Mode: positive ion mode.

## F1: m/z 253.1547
x=93.0463 y=73
x=93.0759 y=44
x=94.0457 y=49
x=120.0791 y=67 = C8H10N+ loss of C5H11NO3
x=121.0388 y=793 = C6H5N2O+ loss of C7H16O2
x=122.0415 y=112
x=124.1127 y=56 = C8H14N+ loss of C5H7NO3
x=136.0745 y=61 = C8H10NO+ loss of C5H11NO2
x=139.0503 y=1000 = C6H7N2O2+ loss of C7H14O
x=140.0552 y=130
x=147.0759 y=45 = C5H11N2O3+ loss of C8H10
x=151.1227 y=100 = C9H15N2+ loss of C4H6O3
x=163.1216 y=44 = C10H15N2+ loss of C3H6O3
x=170.0995 y=52
x=193.1355 y=40
x=212.0738 y=43
x=253.1545 y=44 = C13H21N2O3+ (precursor)
Assignment: C13H21N2O3+; most likely C13H20N2O3 as [M+H]+. No structure assigned. (p = 0.95). Retention 161 s.
Possible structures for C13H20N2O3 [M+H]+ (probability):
- O=C(C=Cc1cnc[nH]1)OCCCCCCCO (in silico), p=0.20
- none of these, p=0.80

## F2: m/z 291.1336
x=130.0651 y=921 = C9H8N+ loss of C6H11NO4
x=131.0679 y=121
x=132.0435 y=1000 = C8H6NO+ loss of C7H13NO3
x=133.0498 y=97
x=146.0597 y=379 = C9H8NO+ loss of C6H11NO3
x=147.0558 y=100 = C8H7N2O+ loss of C7H12O3
x=155.0598 y=94 = C10H7N2+ loss of C5H12O4
x=157.0761 y=534 = C10H9N2+ loss of C5H10O4
x=158.0583 y=671 = C10H8NO+ loss of C5H11NO3
x=158.0878 y=221
x=172.1099 y=131 = C12H14N+ loss of C3H5NO4
x=173.0683 y=198 = C10H9N2O+ loss of C5H10O3
x=174.0545 y=292 = C10H8NO2+ loss of C5H11NO2
x=175.0599 y=90
x=183.1038 y=111
x=184.1158 y=273
x=185.0720 y=250 = C11H9N2O+ loss of C4H10O3
x=186.0793 y=273
x=187.0833 y=155
x=197.0841 y=103
x=199.1235 y=108 = C13H15N2+ loss of C2H4O4
x=201.0643 y=114 = C11H9N2O2+ loss of C4H10O2
x=201.1391 y=121 = C13H17N2+ loss of C2H2O4
x=202.0490 y=99 = C11H8NO3+ loss of C4H11NO
x=212.1094 y=90
x=219.0788 y=193
x=229.1308 y=112 = C14H17N2O+ loss of CH2O3
x=255.1133 y=96 = C15H15N2O2+ loss of 2 H2O
Assignment: C15H19N2O4+; most likely C15H18N2O4 as [M+H]+. No structure assigned. (p = 0.92). Retention 206 s.

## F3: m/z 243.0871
x=103.0538 y=96 = C8H7+ loss of C4H4N4O2
x=116.0494 y=55
x=118.0655 y=53 = C8H8N+ loss of C4H3N3O2
x=130.0649 y=137 = C9H8N+ loss of C3H3N3O2
x=145.0754 y=276 = C9H9N2+ loss of C3H2N2O2
x=157.0656 y=65
x=170.0701 y=435 = C10H8N3+ loss of C2H3NO2
x=171.0722 y=54
x=172.0867 y=1000 = C10H10N3+ loss of C2HNO2
x=173.0889 y=114
x=198.0656 y=963 = C11H8N3O+ loss of CH3NO
x=199.0684 y=111
x=200.0809 y=73 = C11H10N3O+ loss of HNCO
x=216.0762 y=782 = C11H10N3O2+ loss of HCN
x=217.0794 y=88
x=243.0865 y=340 = C12H11N4O2+ (precursor)
Assignment: lumichrome, C12H10N4O2, [M+H]+, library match (level 2). SMILES Cc1cc2nc3nc(O)nc(O)c3nc2cc1C. Retention 209 s.

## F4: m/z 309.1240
x=91.0557 y=126
x=103.0551 y=193 = C8H7+
x=105.0722 y=92
x=106.0653 y=90 = C7H8N+
x=118.0643 y=229 = C8H8N+ loss of C10H9NO3
x=119.0713 y=89
x=120.0815 y=203 = C8H10N+ loss of C10H7NO3
x=130.0639 y=928 = C9H8N+ loss of C9H9NO3
x=131.0674 y=144
x=132.0445 y=343 = C8H6NO+ loss of C10H11NO2
x=132.0790 y=75 = C9H10N+ loss of C9H7NO3
x=133.0488 y=61
x=136.0784 y=83
x=146.0573 y=97
x=157.0735 y=103 = C10H9N2+ loss of C8H8O3
x=158.0603 y=1000 = C10H8NO+ loss of C8H9NO2
x=159.0631 y=149
x=160.0770 y=250
x=164.0673 y=100
x=175.0863 y=279 = C10H11N2O+ loss of C8H6O2
x=176.0694 y=117 = C10H10NO2+ loss of C8H7NO
x=176.0950 y=62
x=180.1080 y=64
x=228.0751 y=77
x=246.0932 y=64
x=263.1190 y=204 = C17H15N2O+ loss of CH2O2
x=264.1177 y=74
x=309.1235 y=106 = C18H17N2O3+ (precursor)
Assignment: Composition C18H17N2O3+; not identified further. (p = 0.99). Retention 179 s.

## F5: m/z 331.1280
x=91.0542 y=99 = C7H7+
x=102.0531 y=83 = C4H8NO2+
x=103.0547 y=124 = C8H7+
x=105.0329 y=128 = C7H5O+
x=107.0472 y=105 = C7H7O+
x=110.0982 y=146
x=130.0603 y=86
x=130.0861 y=92 = C6H12NO2+
x=131.0499 y=138 = C9H7O+
x=137.0703 y=111 = C7H9N2O+ loss of C10H10O4
x=149.0604 y=236 = C9H9O2+ loss of C8H10N2O3
x=150.0638 y=132
x=156.0875 y=114
x=165.0650 y=559 = C8H9N2O2+ loss of C9H10O3
x=194.0992 y=123
x=197.1230 y=86
x=213.0965 y=83
x=225.0989 y=138
x=228.0584 y=86
x=239.1171 y=589 = C15H15N2O+ loss of C2H4O4
x=240.1417 y=76
x=247.0742 y=227
x=258.1003 y=79
x=267.1121 y=1000 = C16H15N2O2+ loss of CH2O2 + H2O
x=268.1170 y=230
x=269.1200 y=81
x=282.1949 y=77
x=285.1242 y=190 = C16H17N2O3+ loss of CH2O2
Assignment: Formula only (level 4): C17H18N2O5, [M+H]+. Retention 207 s.

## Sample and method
Organism or sample type: Mus musculus
Mass spectrometer: impact
Material: caecum tissue
Extract: methanol-water (1:1)
Health: healthy
Method: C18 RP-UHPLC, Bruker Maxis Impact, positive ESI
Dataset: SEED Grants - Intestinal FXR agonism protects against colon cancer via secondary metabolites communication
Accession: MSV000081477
